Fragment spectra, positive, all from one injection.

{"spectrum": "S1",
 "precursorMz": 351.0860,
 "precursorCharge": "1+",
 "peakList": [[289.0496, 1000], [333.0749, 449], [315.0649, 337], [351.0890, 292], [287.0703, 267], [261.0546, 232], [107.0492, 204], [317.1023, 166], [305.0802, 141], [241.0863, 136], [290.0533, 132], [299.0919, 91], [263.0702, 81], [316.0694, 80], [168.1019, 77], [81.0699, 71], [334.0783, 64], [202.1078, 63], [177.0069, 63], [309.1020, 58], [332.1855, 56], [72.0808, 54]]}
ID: The ion is C20H15O6+. Confidence 0.99. Retention time: 3.2 min.
Assigned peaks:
107.0492 C7H7O+
261.0546 C17H9O3+
263.0702 C17H11O3+
287.0703 C19H11O3+
305.0802 C19H13O4+
315.0649 C20H11O4+
333.0749 C20H13O5+
351.0890 C20H15O6+ (precursor)
Chance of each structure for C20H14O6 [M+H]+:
Alteichin, O=C1CC(O)C2c3c(ccc(O)c31)-c1ccc(O)c3c1C2(O)C=CC3=O 0.14
Stemphyltoxin II, O=C1CCC2(O)c3c(ccc(O)c31)-c1ccc(O)c3c1C2C1OC1C3=O 0.08
Altertoxin V, O=C1CC(O)C2c3c(ccc(O)c31)-c1ccc(O)c3c1C2C1OC1C3=O 0.05
O=C1C=Cc2c3c4c(c(O)ccc4c4ccc(O)c1c24)C(O)C(O)C3O 0.03
something else 0.70

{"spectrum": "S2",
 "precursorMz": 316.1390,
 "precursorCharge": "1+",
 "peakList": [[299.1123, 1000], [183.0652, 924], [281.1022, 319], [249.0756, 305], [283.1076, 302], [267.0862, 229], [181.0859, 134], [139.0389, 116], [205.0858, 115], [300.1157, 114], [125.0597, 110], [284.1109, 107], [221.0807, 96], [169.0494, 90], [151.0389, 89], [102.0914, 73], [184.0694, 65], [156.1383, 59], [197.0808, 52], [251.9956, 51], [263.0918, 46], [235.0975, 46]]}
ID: The ion is C14H22NO7+. Confidence 1.00. Retention time: 3.1 min.
Assigned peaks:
125.0597 C7H9O2+
139.0389 C7H7O3+
151.0389 C8H7O3+
156.1383 C9H18NO+
169.0494 C8H9O4+
181.0859 C10H13O3+
183.0652 C9H11O4+
197.0808 C10H13O4+
205.0858 C12H13O3+
221.0807 C12H13O4+
249.0756 C13H13O5+
263.0918 C14H15O5+
267.0862 C13H15O6+
281.1022 C14H17O6+
299.1123 C14H19O7+

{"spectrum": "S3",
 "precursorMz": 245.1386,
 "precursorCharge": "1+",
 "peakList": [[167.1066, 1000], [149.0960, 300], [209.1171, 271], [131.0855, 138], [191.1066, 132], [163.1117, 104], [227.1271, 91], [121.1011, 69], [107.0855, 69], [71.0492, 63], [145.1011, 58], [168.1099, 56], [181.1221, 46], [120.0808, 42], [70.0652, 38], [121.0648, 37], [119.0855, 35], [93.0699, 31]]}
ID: The ion is C12H21O5+. Confidence 1.00. Retention time: 3.2 min.
Assigned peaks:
71.0492 C4H7O+
107.0855 C8H11+
131.0855 C10H11+
145.1011 C11H13+
149.0960 C10H13O+
163.1117 C11H15O+
167.1066 C10H15O2+
181.1221 C11H17O2+
191.1066 C12H15O2+
209.1171 C12H17O3+
227.1271 C12H19O4+

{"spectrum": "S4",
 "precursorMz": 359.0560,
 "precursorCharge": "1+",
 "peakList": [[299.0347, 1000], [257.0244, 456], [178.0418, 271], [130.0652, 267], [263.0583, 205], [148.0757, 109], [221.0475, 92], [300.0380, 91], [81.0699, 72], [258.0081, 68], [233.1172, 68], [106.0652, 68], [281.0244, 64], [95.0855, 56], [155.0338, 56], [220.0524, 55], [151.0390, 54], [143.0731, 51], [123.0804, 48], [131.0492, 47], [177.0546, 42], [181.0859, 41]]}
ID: Ion C15H17Cl2N2O4+, likely [M+H]+ of C15H16Cl2N2O4; structure open. Confidence 0.92. Retention time: 3.3 min.
Assigned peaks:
81.0699 C6H9+
95.0855 C7H11+
106.0652 C7H8N+
123.0804 C8H11O+
130.0652 C9H8N+
131.0492 C9H7O+
148.0757 C9H10NO+
151.0390 C8H7O3+
155.0338 C7H7O4+
177.0546 C10H9O3+
178.0418 C10H9ClN+
181.0859 C10H13O3+
220.0524 C12H11ClNO+
221.0475 C11H10ClN2O+
233.1172 C14H17O3+
257.0244 C11H11Cl2N2O+
258.0081 C11H10Cl2NO2+
263.0583 C13H12ClN2O2+
281.0244 C13H11Cl2N2O+
299.0347 C13H13Cl2N2O2+

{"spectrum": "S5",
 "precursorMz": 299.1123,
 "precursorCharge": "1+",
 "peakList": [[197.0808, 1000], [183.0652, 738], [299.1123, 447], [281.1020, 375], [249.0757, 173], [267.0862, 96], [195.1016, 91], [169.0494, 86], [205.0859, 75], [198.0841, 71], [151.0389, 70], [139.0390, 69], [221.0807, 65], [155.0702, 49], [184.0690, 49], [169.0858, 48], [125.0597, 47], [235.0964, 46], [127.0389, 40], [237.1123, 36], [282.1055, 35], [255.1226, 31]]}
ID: The ion is C14H19O7+. Confidence 1.00. Retention time: 3.1 min.
Assigned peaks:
125.0597 C7H9O2+
139.0390 C7H7O3+
151.0389 C8H7O3+
155.0702 C8H11O3+
169.0494 C8H9O4+
169.0858 C9H13O3+
183.0652 C9H11O4+
195.1016 C11H15O3+
197.0808 C10H13O4+
205.0859 C12H13O3+
221.0807 C12H13O4+
235.0964 C13H15O4+
249.0757 C13H13O5+
267.0862 C13H15O6+
281.1020 C14H17O6+
299.1123 C14H19O7+ (precursor)

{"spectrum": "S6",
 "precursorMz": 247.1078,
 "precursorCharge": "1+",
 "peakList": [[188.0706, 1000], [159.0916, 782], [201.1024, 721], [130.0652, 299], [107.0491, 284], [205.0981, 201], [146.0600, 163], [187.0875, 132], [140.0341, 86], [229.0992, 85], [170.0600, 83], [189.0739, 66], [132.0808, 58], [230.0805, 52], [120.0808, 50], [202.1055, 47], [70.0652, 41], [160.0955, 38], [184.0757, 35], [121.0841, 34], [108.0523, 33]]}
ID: Putatively N-Acetyltryptophan (C13H14N2O3, [M+H]+): CC(O)=NC(Cc1c[nH]c2ccccc12)C(=O)O. (Organic acids and derivatives > Carboxylic acids and derivatives). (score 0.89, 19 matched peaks). Retention time: 3.1 min.
Assigned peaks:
130.0652 C9H8N+ indolylmethyl (quinolinium)
132.0808 C9H10N+ (*Cc1c[nH]c2ccccc12)
146.0600 C9H8NO+
159.0916 C10H11N2+ tryptophan immonium
170.0600 C11H8NO+
184.0757 C12H10NO+
187.0875 C11H11N2O+
188.0706 C11H10NO2+ (*C(Cc1c[nH]c2ccccc12)C(=O)O)
201.1024 C12H13N2O+
205.0981 C11H13N2O2+
230.0805 C13H12NO3+

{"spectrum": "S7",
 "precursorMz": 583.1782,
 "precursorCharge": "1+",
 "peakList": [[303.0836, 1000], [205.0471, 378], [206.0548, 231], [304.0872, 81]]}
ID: The ion is C28H32NaO12+. Confidence 0.99. Retention time: 3.2 min.
Assigned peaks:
205.0471 C9H10NaO4+
206.0548 C9H11NaO4+•
303.0836 C14H16NaO6+

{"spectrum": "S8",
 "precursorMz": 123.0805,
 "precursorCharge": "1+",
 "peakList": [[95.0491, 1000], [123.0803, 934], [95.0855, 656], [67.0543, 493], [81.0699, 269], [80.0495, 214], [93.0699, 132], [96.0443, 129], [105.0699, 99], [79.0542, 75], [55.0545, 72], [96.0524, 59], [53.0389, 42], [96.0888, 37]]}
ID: The ion is C8H11O+. Confidence 1.00. Retention time: 3.2 min.
Assigned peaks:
53.0389 C4H5+
55.0545 C4H7+
67.0543 C5H7+
79.0542 C6H7+
81.0699 C6H9+
93.0699 C7H9+
95.0491 C6H7O+
95.0855 C7H11+
105.0699 C8H9+
123.0803 C8H11O+ (precursor)

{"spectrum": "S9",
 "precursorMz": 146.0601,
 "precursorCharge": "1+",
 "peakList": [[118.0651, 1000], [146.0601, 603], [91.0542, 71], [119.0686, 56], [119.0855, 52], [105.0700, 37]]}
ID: The ion is C9H8NO+. Confidence 1.00. Retention time: 3.3 min.
Assigned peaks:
91.0542 C7H7+
118.0651 C8H8N+
146.0601 C9H8NO+ (precursor)

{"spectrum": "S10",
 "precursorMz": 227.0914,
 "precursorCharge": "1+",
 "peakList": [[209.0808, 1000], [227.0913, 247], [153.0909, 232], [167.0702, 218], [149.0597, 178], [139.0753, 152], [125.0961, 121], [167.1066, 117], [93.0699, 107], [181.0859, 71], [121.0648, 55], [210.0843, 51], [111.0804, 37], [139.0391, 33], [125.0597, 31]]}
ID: Level 3: related to the [M+H]+ ion of 3-(4-methoxy-6-oxopyran-2-yl)butanoic acid, COc1cc(C(C)CC(=O)O)oc(=O)c1, with +CH2 (+14.0157 Da). (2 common, 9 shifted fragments) Likely C11H14O5, observed as [M+H]+. Treat the relationship as a lead only. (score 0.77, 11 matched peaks). Retention time: 3.3 min.
Assigned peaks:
93.0699 C7H9+
111.0804 C7H11O+
121.0648 C8H9O+
125.0597 C7H9O2+
125.0961 C8H13O+
139.0391 C7H7O3+
139.0753 C8H11O2+
149.0597 C9H9O2+
153.0909 C9H13O2+
167.0702 C9H11O3+
181.0859 C10H13O3+
209.0808 C11H13O4+
227.0913 C11H15O5+ (precursor)

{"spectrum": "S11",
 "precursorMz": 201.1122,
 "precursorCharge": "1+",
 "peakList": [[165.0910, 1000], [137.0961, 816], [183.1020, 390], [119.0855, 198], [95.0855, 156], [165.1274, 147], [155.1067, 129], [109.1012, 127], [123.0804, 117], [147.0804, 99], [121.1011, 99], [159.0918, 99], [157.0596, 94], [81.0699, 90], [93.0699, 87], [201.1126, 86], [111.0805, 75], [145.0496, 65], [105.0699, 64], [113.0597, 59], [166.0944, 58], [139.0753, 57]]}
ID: The ion is C10H17O4+. Confidence 1.00. Retention time: 3.2 min.
Assigned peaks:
81.0699 C6H9+
93.0699 C7H9+
95.0855 C7H11+
105.0699 C8H9+
109.1012 C8H13+
111.0805 C7H11O+
113.0597 C6H9O2+
119.0855 C9H11+
123.0804 C8H11O+
137.0961 C9H13O+
139.0753 C8H11O2+
145.0496 C6H9O4+
147.0804 C10H11O+
155.1067 C9H15O2+
165.0910 C10H13O2+
183.1020 C10H15O3+
201.1126 C10H17O4+ (precursor)

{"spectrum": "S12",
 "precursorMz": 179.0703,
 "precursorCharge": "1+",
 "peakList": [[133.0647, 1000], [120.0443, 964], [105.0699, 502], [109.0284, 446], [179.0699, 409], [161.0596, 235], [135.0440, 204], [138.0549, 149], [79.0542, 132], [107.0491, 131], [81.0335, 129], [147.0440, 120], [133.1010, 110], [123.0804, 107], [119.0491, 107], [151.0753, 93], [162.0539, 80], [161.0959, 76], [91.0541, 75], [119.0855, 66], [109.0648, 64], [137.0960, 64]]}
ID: The ion is C10H11O3+. Confidence 1.00. Retention time: 3.3 min.
Assigned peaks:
79.0542 C6H7+
81.0335 C5H5O+
91.0541 C7H7+
105.0699 C8H9+
107.0491 C7H7O+
109.0284 C6H5O2+
109.0648 C7H9O+
119.0491 C8H7O+
123.0804 C8H11O+
133.0647 C9H9O+
135.0440 C8H7O2+
147.0440 C9H7O2+
151.0753 C9H11O2+
161.0596 C10H9O2+
179.0699 C10H11O3+ (precursor)

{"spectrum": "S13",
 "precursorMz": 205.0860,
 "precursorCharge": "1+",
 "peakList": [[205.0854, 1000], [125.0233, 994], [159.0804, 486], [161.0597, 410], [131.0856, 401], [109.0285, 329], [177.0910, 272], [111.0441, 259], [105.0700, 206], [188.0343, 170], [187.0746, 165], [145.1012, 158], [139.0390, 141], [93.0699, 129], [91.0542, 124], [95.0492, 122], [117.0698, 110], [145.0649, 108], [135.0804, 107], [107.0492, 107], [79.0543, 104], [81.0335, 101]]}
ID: The ion is C12H13O3+. Confidence 1.00. Retention time: 3.3 min.
Assigned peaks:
79.0543 C6H7+
81.0335 C5H5O+
91.0542 C7H7+
93.0699 C7H9+
95.0492 C6H7O+
105.0700 C8H9+
107.0492 C7H7O+
109.0285 C6H5O2+
111.0441 C6H7O2+
117.0698 C9H9+
125.0233 C6H5O3+
131.0856 C10H11+
135.0804 C9H11O+
139.0390 C7H7O3+
145.0649 C10H9O+
159.0804 C11H11O+
161.0597 C10H9O2+
177.0910 C11H13O2+
187.0746 C12H11O2+
205.0854 C12H13O3+ (precursor)

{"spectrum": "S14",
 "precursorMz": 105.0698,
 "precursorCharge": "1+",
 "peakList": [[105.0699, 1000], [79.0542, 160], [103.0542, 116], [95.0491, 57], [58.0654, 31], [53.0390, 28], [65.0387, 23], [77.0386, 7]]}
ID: The ion is C8H9+. Confidence 1.00. Retention time: 3.2 min.
Assigned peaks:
53.0390 C4H5+
65.0387 C5H5+
77.0386 C6H5+
79.0542 C6H7+
105.0699 C8H9+ (precursor)

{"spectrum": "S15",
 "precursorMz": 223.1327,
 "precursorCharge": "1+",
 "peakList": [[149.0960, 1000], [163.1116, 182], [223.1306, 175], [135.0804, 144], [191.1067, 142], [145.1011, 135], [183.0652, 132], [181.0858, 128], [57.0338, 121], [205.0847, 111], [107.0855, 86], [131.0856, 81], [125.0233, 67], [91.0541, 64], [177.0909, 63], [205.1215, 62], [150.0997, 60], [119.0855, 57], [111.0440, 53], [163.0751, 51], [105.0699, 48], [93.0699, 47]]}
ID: The ion is C13H19O3+. Confidence 1.00. Retention time: 3.2 min.
Assigned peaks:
57.0338 C3H5O+
91.0541 C7H7+
93.0699 C7H9+
105.0699 C8H9+
107.0855 C8H11+
111.0440 C6H7O2+
119.0855 C9H11+
125.0233 C6H5O3+
131.0856 C10H11+
135.0804 C9H11O+
145.1011 C11H13+
149.0960 C10H13O+
163.0751 C10H11O2+
163.1116 C11H15O+
177.0909 C11H13O2+
181.0858 C10H13O3+
191.1067 C12H15O2+
205.1215 C13H17O2+
223.1306 C13H19O3+ (precursor)

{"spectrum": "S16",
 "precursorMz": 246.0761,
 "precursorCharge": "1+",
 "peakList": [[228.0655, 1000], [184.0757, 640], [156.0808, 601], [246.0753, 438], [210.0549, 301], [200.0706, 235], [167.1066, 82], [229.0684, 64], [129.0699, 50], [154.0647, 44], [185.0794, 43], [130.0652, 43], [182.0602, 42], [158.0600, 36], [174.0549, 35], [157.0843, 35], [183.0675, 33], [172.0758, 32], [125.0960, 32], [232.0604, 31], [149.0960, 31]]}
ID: Level 4: C13H11NO4 | [M+H]+. Retention time: 3.3 min.
Assigned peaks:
129.0699 C10H9+
130.0652 C9H8N+
154.0647 C11H8N+
156.0808 C11H10N+
182.0602 C12H8NO+
184.0757 C12H10NO+
200.0706 C12H10NO2+
210.0549 C13H8NO2+
228.0655 C13H10NO3+
246.0753 C13H12NO4+ (precursor)

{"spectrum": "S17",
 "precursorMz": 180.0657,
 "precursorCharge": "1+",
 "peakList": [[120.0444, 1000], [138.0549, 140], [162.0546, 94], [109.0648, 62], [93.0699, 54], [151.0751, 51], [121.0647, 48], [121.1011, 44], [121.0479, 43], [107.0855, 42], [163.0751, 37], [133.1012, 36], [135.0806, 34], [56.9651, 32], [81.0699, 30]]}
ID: Ion C9H10NO3+, likely [M+H]+ of C9H9NO3; structure open. Confidence 0.97. Retention time: 3.3 min.
Assigned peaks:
93.0699 C7H9+
109.0648 C7H9O+
120.0444 C7H6NO+
121.0647 C8H9O+
138.0549 C7H8NO2+
162.0546 C9H8NO2+
Chance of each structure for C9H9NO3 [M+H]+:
N-Acetylanthranilic acid, CC(=O)Nc1ccccc1C(=O)O 0.52
1-(3-hydroxy-3H-2,1-benzoxazol-1-yl)ethanone, CC(=O)N1OC(O)c2ccccc21 0.07
something else 0.41

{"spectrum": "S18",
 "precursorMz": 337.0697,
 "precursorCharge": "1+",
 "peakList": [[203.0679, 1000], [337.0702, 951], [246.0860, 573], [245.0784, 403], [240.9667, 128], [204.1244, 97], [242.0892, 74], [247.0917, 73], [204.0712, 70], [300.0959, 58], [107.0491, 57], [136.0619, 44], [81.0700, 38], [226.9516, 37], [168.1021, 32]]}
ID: No annotation. Retention time: 3.2 min.

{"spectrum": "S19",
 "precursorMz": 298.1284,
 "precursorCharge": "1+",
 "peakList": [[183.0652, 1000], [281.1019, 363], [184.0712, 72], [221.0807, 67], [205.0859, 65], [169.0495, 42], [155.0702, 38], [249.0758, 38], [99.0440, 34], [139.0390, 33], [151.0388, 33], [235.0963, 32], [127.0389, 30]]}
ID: Ion C14H20NO6+, likely [M+NH4]+ of C14H16O6; structure open. Confidence 0.98. Retention time: 3.2 min.
Assigned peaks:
169.0495 C8H9O4+
183.0652 C9H11O4+
205.0859 C12H13O3+
221.0807 C12H13O4+
281.1019 C14H17O6+
Chance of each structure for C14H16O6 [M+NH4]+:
COc1cc(C(C)(O)C2OC(=O)C=C2C)oc(=O)c1C (in silico) 0.08
COC1=CC(=O)OC2(C)C1C1C(OC)=CC(=O)OC12C 0.06
something else 0.86

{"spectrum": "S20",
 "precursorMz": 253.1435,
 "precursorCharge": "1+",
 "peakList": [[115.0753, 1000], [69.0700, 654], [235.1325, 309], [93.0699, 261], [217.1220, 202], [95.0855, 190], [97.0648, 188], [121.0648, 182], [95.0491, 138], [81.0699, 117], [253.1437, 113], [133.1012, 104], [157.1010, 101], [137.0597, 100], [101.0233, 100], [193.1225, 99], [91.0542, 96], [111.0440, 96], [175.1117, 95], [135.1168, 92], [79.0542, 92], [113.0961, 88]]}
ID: The ion is C14H21O4+. Confidence 0.99. Retention time: 3.2 min.
Assigned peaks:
69.0700 C5H9+
79.0542 C6H7+
81.0699 C6H9+
91.0542 C7H7+
93.0699 C7H9+
95.0491 C6H7O+
95.0855 C7H11+
97.0648 C6H9O+
101.0233 C4H5O3+
111.0440 C6H7O2+
113.0961 C7H13O+
115.0753 C6H11O2+
121.0648 C8H9O+
137.0597 C8H9O2+
157.1010 C12H13+
175.1117 C12H15O+
193.1225 C12H17O2+
217.1220 C14H17O2+
235.1325 C14H19O3+
253.1437 C14H21O4+ (precursor)

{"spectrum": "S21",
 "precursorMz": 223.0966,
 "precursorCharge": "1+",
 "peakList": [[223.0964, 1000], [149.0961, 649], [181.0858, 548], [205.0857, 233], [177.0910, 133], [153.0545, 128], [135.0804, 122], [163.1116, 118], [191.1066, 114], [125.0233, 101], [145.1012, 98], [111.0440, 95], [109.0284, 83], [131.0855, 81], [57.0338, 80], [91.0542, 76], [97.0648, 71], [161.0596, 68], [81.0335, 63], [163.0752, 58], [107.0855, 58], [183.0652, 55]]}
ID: The ion is C12H15O4+. Confidence 1.00. Retention time: 3.3 min.
Assigned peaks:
57.0338 C3H5O+
81.0335 C5H5O+
91.0542 C7H7+
97.0648 C6H9O+
107.0855 C8H11+
109.0284 C6H5O2+
111.0440 C6H7O2+
125.0233 C6H5O3+
131.0855 C10H11+
135.0804 C9H11O+
145.1012 C11H13+
149.0961 C10H13O+
153.0545 C8H9O3+
161.0596 C10H9O2+
163.0752 C10H11O2+
177.0910 C11H13O2+
181.0858 C10H13O3+
183.0652 C9H11O4+
205.0857 C12H13O3+
223.0964 C12H15O4+ (precursor)

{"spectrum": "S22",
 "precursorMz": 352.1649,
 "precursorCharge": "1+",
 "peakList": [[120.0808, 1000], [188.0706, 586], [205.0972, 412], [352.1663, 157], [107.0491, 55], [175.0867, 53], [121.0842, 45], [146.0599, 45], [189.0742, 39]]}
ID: Neutral formula C20H21N3O3 ([M+H]+); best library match H-phe-trp-oh, SMILES NC(Cc1ccccc1)C(=O)NC(Cc1c[nH]c2ccccc12)C(=O)O. Belongs to Carboxylic acids and derivatives. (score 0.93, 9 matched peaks). Retention time: 3.3 min.
Assigned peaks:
120.0808 C8H10N+ phenylalanine immonium
146.0599 C9H8NO+
175.0867 C10H11N2O+
188.0706 C11H10NO2+ (*C(Cc1c[nH]c2ccccc12)C(=O)O)
205.0972 C11H13N2O2+ (*NC(Cc1c[nH]c2ccccc12)C(=O)O)
352.1663 C20H22N3O3+ (precursor)

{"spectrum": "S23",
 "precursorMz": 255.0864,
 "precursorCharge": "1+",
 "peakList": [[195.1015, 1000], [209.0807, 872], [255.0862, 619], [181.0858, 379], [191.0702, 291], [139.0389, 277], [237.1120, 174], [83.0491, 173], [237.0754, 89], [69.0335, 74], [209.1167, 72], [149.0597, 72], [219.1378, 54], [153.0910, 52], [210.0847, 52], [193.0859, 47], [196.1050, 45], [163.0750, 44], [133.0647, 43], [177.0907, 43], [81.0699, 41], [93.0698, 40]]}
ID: Ion C12H15O6+, likely [M+H]+ of C12H14O6; structure open. Confidence 0.97. Retention time: 3.1 min.
Assigned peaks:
69.0335 C4H5O+
81.0699 C6H9+
83.0491 C5H7O+
133.0647 C9H9O+
139.0389 C7H7O3+
149.0597 C9H9O2+
153.0910 C9H13O2+
163.0750 C10H11O2+
177.0907 C11H13O2+
181.0858 C10H13O3+
191.0702 C11H11O3+
193.0859 C11H13O3+
209.0807 C11H13O4+
237.0754 C12H13O5+
255.0862 C12H15O6+ (precursor)

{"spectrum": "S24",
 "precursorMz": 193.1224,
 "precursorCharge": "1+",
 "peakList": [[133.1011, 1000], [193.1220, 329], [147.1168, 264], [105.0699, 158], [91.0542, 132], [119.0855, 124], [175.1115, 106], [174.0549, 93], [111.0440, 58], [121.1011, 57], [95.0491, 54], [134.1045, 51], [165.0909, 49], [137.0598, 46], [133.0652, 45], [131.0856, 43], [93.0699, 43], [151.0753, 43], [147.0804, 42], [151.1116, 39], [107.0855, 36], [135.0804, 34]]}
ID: The ion is C12H17O2+. Confidence 1.00. Retention time: 3.2 min.
Assigned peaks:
91.0542 C7H7+
93.0699 C7H9+
95.0491 C6H7O+
105.0699 C8H9+
111.0440 C6H7O2+
119.0855 C9H11+
131.0856 C10H11+
133.0652 C9H9O+
137.0598 C8H9O2+
147.0804 C10H11O+
151.0753 C9H11O2+
165.0909 C10H13O2+
175.1115 C12H15O+
193.1220 C12H17O2+ (precursor)

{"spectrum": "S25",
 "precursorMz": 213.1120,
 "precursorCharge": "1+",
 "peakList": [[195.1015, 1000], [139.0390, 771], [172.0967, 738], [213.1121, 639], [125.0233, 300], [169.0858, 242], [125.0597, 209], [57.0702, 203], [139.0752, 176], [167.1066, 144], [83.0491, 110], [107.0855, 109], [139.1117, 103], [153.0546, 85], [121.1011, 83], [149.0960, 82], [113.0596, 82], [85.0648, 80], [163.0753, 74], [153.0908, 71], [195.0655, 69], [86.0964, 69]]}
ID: Ion C11H17O4+, likely [M+H]+ of C11H16O4; structure open. Confidence 0.98. Retention time: 3.2 min.
Assigned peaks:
57.0702 C4H9+
83.0491 C5H7O+
85.0648 C5H9O+
107.0855 C8H11+
113.0596 C6H9O2+
125.0233 C6H5O3+
125.0597 C7H9O2+
139.0390 C7H7O3+
139.0752 C8H11O2+
139.1117 C9H15O+
149.0960 C10H13O+
153.0546 C8H9O3+
153.0908 C9H13O2+
163.0753 C10H11O2+
167.1066 C10H15O2+
169.0858 C9H13O3+
195.1015 C11H15O3+
213.1121 C11H17O4+ (precursor)

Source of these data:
Species: Alternaria
Mass spectrometer: Q Exactive
Study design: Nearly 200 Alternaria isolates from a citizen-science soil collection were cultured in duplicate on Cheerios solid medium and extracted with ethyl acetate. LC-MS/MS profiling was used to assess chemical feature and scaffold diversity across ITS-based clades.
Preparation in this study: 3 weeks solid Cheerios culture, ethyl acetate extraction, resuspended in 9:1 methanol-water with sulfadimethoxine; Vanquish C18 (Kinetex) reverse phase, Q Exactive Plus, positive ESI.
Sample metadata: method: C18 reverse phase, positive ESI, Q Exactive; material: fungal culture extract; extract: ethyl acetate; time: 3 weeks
Study: Chemical and Genetic Fungal Diversity
